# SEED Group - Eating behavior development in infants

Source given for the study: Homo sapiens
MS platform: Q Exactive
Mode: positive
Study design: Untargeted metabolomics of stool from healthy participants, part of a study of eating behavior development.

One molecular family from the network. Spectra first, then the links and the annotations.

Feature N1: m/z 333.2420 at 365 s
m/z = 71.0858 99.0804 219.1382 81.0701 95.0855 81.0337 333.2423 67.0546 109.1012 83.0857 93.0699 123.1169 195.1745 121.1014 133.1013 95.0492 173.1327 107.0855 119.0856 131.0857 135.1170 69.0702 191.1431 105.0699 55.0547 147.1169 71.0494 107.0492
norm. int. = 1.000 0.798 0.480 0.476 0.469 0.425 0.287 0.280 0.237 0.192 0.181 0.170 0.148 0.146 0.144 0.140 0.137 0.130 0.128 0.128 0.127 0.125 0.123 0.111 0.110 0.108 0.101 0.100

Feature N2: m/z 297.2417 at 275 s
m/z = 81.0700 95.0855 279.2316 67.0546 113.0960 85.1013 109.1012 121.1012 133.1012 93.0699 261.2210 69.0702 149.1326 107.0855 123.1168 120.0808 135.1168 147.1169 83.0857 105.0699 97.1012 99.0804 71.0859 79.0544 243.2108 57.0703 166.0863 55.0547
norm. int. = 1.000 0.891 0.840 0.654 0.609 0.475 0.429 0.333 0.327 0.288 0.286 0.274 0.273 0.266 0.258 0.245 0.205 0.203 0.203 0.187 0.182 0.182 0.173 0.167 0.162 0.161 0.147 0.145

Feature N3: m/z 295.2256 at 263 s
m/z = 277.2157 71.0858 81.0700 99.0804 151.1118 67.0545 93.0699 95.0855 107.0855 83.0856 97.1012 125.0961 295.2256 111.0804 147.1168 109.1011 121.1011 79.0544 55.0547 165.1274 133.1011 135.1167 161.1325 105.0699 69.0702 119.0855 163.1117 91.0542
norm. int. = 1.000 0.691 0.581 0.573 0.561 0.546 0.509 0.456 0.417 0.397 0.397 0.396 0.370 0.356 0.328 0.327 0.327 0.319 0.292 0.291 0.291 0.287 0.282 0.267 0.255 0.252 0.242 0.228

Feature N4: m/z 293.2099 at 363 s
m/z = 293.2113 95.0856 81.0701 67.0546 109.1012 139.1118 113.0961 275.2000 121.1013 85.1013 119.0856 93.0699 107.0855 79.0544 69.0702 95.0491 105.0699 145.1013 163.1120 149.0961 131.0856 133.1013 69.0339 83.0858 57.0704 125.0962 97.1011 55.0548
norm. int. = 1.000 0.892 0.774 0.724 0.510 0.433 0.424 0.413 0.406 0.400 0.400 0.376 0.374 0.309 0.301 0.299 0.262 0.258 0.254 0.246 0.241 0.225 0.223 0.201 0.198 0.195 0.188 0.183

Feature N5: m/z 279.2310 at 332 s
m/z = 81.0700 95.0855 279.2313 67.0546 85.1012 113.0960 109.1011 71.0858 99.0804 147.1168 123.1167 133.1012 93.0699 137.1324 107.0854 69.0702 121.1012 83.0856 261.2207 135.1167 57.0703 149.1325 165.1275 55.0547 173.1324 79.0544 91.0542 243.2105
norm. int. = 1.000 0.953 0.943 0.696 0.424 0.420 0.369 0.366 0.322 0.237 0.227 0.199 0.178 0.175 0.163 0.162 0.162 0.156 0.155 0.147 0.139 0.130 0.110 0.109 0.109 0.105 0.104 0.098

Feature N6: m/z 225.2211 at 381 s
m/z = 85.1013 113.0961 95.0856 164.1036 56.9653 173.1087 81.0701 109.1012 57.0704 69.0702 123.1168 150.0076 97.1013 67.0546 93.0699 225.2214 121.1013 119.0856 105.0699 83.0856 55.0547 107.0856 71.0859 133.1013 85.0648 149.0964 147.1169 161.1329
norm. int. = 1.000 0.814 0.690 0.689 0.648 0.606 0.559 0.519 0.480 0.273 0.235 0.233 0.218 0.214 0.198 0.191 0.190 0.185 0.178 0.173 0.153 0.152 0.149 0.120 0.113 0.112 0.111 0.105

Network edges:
N2 = N5 +H2O (18.0107)
N2 = N4 +H4 (4.0318)
N1 = N5 +C3H2O (54.0110)
N5 = N6 +C3H2O (54.0099)
N3 = N4 +H2 (2.0157)

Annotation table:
N2: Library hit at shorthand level: FA 18:1;O2 | C18H34O4 | [M+H-H2O]+. Compound class: fatty acid.
N5: Ion formula C18H31O2+; adduct and structure open. Class: Fatty Acyls.
N4: Ion formula C18H29O3+; adduct and structure open.
N1: Ion formula C21H33O3+; adduct and structure open.
N6: Ion formula C15H29O+; adduct and structure open.
N3: Ion formula C18H31O3+; adduct and structure open.
